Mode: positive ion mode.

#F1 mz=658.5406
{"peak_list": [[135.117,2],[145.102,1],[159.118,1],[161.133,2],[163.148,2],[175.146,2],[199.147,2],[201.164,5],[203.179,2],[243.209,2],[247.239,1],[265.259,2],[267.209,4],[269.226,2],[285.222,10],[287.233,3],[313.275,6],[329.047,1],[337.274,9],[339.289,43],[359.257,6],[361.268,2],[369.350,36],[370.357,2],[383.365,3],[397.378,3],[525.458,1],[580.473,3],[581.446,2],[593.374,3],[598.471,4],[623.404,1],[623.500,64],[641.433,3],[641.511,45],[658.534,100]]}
Head-group and chain ions give diacylglycerol: DG 18:1_20:5, C41H68O5, [M+NH4]+. Chain lengths come from the fragments; sn-positions and double-bond positions are open. Retention 444 s.
Peak formulas, by exact mass: m/z 641.511 C41H69O5+ (loss of NH3); m/z 623.500 C41H67O4+ (loss of H2O + NH3); m/z 580.473 C38H62NO3+ (loss of C3H10O2); m/z 383.365 C28H47+; m/z 369.350 C27H45+; m/z 359.257 C23H35O3+; m/z 339.289 C21H39O3+; m/z 337.274 C21H37O3+; m/z 313.275 C19H37O3+; m/z 285.222 C20H29O+; m/z 267.209 C20H27+; m/z 201.164 C15H21+

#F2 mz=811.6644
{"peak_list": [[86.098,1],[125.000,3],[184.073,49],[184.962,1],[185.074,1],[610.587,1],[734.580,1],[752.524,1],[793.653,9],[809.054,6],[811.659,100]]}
SM 42:3;O2, C47H91N2O6P, [M+H]+; sphingomyelin by its class-specific fragments. Only the total of carbons and double bonds is known. Retention 438 s.
Peak formulas, by exact mass: m/z 793.653 C47H90N2O5P+ (loss of H2O); m/z 184.073 C5H15NO4P+; m/z 125.000 C2H6O4P+

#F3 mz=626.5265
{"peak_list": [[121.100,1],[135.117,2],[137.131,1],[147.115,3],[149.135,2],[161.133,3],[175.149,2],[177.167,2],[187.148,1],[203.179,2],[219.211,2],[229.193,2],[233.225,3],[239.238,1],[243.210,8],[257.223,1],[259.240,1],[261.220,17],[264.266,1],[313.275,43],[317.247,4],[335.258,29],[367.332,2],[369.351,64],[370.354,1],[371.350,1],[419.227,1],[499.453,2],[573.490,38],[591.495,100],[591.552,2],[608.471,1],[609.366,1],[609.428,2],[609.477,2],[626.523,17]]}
Likely formula C37H68O6 ([M+NH4]+, ion C37H72NO6+). Estimated probability 0.95. Retention 349 s.
Peak formulas, by exact mass: m/z 591.495 C37H67O5+ (loss of H2O + NH3); m/z 573.490 C37H65O4+ (loss of 2 H2O + NH3); m/z 335.258 C21H35O3+; m/z 317.247 C21H33O2+; m/z 313.275 C19H37O3+; m/z 261.220 C18H29O+; m/z 243.210 C18H27+

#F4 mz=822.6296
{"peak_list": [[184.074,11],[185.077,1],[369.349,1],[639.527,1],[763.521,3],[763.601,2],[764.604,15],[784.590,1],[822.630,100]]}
[M+H]+ of PC O-40:5, C48H88NO7P (rule-based lipid annotation). Only the total of carbons and double bonds is known. Retention 435 s.
Peak formulas, by exact mass: m/z 822.630 precursor; m/z 763.601 C46H84O6P+ (loss of C2H5NO); m/z 184.074 C5H15NO4P+

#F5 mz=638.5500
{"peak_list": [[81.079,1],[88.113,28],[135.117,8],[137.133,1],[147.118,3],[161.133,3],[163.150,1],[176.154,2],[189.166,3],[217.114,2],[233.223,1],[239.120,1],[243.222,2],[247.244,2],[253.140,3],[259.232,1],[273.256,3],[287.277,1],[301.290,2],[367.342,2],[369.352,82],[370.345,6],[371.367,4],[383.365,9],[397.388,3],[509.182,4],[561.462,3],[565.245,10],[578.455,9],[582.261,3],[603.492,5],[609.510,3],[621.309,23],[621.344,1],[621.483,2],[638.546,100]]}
Composition C42H72NO3+; not identified further. Estimated probability 0.97. Retention 454 s.
Peak formulas, by exact mass: m/z 638.546 precursor; m/z 383.365 C28H47+; m/z 371.367 C27H47+; m/z 369.352 C27H45+; m/z 147.118 C11H15+; m/z 135.117 C10H15+

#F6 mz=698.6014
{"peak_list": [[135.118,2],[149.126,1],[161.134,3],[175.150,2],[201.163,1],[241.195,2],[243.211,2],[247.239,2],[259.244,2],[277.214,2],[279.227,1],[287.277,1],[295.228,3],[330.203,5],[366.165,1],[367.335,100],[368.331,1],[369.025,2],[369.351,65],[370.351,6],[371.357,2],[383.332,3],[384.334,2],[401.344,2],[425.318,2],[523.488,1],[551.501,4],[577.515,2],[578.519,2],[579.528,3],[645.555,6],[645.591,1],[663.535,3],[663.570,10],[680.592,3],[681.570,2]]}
Lipid CE 18:2;O2 (C45H76O4, [M+NH4]+); chains and positions are not fixed. Estimated probability 0.92. Retention 473 s.
Peak formulas, by exact mass: m/z 663.570 C45H75O3+ (loss of H2O + NH3); m/z 551.501 C35H67O4+; m/z 370.351 C26H44N+; m/z 369.351 C27H45+; m/z 367.335 C27H43+

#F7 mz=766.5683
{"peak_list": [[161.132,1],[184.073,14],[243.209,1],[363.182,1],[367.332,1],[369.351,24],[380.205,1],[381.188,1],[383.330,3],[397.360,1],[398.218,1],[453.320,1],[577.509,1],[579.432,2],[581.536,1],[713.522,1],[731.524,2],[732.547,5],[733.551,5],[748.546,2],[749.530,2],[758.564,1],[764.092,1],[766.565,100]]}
[M+H]+ of PC O-36:5, C44H80NO7P (rule-based lipid annotation). Retention 371 s.
Peak formulas, by exact mass: m/z 383.330 C27H43O+; m/z 369.351 C27H45+; m/z 184.073 C5H15NO4P+

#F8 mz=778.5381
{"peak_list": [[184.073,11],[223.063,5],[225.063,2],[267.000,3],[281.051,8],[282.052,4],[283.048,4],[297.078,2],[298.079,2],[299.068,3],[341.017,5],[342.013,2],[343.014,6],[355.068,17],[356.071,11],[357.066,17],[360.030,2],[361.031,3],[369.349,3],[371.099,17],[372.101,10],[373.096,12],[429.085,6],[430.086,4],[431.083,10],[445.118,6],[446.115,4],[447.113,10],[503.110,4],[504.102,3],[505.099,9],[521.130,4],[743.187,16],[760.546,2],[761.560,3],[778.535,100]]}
Level 3: PC 36:6 | C44H76NO8P | [M+H]+. Retention 333 s.
Peak formulas, by exact mass: m/z 778.535 precursor; m/z 297.078 C17H13O5+; m/z 184.073 C5H15NO4P+

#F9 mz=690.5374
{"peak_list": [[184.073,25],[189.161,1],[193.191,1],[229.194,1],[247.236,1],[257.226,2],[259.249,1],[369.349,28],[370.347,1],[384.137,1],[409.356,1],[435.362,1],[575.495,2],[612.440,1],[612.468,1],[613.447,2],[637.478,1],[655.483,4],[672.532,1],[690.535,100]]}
ether phosphatidylcholine; PC O-30:1; C38H76NO7P; [M+H]+. Retention 367 s.
Peak formulas, by exact mass: m/z 435.362 C24H52O4P+; m/z 369.349 C27H45+; m/z 257.226 C19H29+; m/z 184.073 C5H15NO4P+

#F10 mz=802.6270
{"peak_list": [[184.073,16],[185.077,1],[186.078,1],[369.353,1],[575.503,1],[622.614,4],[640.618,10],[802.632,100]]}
Level 3: PC 37:1 | C45H88NO8P | [M+H]+. Only the total of carbons and double bonds is known. Retention 461 s.
Peak formulas, by exact mass: m/z 802.632 precursor; m/z 622.614 C40H80NO3+; m/z 184.073 C5H15NO4P+

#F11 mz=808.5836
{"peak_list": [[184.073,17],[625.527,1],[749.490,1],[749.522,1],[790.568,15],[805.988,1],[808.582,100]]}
[M+H]+ of PC 38:5, C46H82NO8P (rule-based lipid annotation). Sum composition; the individual chains are not resolved. Retention 320 s.
Peak formulas, by exact mass: m/z 808.582 precursor; m/z 184.073 C5H15NO4P+

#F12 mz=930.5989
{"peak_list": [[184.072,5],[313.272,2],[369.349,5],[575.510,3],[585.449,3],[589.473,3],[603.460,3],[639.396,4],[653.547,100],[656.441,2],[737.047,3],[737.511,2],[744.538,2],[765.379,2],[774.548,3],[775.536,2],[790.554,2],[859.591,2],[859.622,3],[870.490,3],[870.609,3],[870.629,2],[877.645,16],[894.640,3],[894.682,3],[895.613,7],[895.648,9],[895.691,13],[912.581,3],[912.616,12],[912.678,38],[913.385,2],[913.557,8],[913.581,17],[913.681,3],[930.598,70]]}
Level 3: PI 40:5 | C49H85O13P | [M+NH4]+. Retention 361 s.
Peak formulas, by exact mass: m/z 930.598 precursor; m/z 913.581 C49H86O13P+ (loss of NH3); m/z 369.349 C27H45+

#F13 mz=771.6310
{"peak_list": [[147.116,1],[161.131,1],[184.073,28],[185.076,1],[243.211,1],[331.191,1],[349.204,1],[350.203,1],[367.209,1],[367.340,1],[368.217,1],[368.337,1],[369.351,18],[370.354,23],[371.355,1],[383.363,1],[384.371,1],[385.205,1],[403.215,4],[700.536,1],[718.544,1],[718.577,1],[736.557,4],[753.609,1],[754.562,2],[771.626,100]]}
sphingomyelin; SM 39:2;O2; C44H87N2O6P; [M+H]+. Retention 419 s.
Peak formulas, by exact mass: m/z 184.073 C5H15NO4P+

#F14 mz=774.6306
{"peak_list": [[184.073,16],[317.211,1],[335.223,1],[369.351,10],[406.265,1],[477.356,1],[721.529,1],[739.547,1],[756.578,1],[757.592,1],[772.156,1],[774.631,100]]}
[M+H]+ of PC O-36:1, C44H88NO7P (rule-based lipid annotation). Only the total of carbons and double bonds is known. Retention 464 s.
Peak formulas, by exact mass: m/z 774.631 precursor; m/z 369.351 C27H45+; m/z 184.073 C5H15NO4P+

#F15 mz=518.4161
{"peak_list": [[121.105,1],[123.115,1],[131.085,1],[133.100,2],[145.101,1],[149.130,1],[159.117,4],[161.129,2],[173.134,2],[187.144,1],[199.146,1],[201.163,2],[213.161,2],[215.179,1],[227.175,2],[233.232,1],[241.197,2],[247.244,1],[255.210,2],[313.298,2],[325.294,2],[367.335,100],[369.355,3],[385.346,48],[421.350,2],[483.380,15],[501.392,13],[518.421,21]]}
Likely formula C32H52O4 ([M+NH4]+, ion C32H56NO4+). Estimated probability 0.99. Retention 317 s.
Peak formulas, by exact mass: m/z 518.421 precursor; m/z 501.392 C32H53O4+ (loss of NH3); m/z 483.380 C32H51O3+ (loss of H2O + NH3); m/z 385.346 C27H45O+; m/z 367.335 C27H43+

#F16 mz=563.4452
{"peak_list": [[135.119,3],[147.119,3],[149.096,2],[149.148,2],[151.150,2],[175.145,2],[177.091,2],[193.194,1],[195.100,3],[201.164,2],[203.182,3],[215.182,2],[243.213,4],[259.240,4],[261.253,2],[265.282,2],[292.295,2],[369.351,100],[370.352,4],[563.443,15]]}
Composition C38H59O3+; not identified further. This ion alone may not settle the call. Estimated probability 0.98. Retention 462 s.
Peak formulas, by exact mass: m/z 563.443 precursor; m/z 369.351 C27H45+

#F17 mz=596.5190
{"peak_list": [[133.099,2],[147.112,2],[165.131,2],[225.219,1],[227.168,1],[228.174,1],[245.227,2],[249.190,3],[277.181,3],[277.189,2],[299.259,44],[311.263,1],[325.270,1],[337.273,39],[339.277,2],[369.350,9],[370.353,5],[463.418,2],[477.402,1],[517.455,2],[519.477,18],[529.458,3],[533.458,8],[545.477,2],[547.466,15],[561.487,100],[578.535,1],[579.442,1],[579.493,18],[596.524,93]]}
[M+NH4]+ of DG 15:0_18:2, C36H66O5 (rule-based lipid annotation). Retention 439 s.
Peak formulas, by exact mass: m/z 596.524 precursor; m/z 561.487 C36H65O4+ (loss of H2O + NH3); m/z 533.458 C34H61O4+ (loss of C2H9NO); m/z 519.477 C34H63O3+ (loss of C2H7NO2); m/z 337.273 C21H37O3+; m/z 299.259 C18H35O3+

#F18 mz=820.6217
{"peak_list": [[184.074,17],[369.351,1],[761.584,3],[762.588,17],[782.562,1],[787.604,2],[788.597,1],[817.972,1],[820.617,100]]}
Lipid: PC O-40:6 (C48H86NO7P, [M+H]+). Retention 407 s.
Peak formulas, by exact mass: m/z 820.617 precursor; m/z 788.597 C47H83NO6P+ (loss of CH4O); m/z 762.588 C45H81NO6P+ (loss of C3H6O); m/z 761.584 C46H82O6P+ (loss of C2H5NO); m/z 184.074 C5H15NO4P+

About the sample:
Organism or sample type: Rattus norvegicus
Run details: treatment: caloric restriction 40%; genotype: high capacity runner; time: 52 weeks of diet; method: reversed phase LC-QTOF; material: plasma; feeding state: Fast
Title: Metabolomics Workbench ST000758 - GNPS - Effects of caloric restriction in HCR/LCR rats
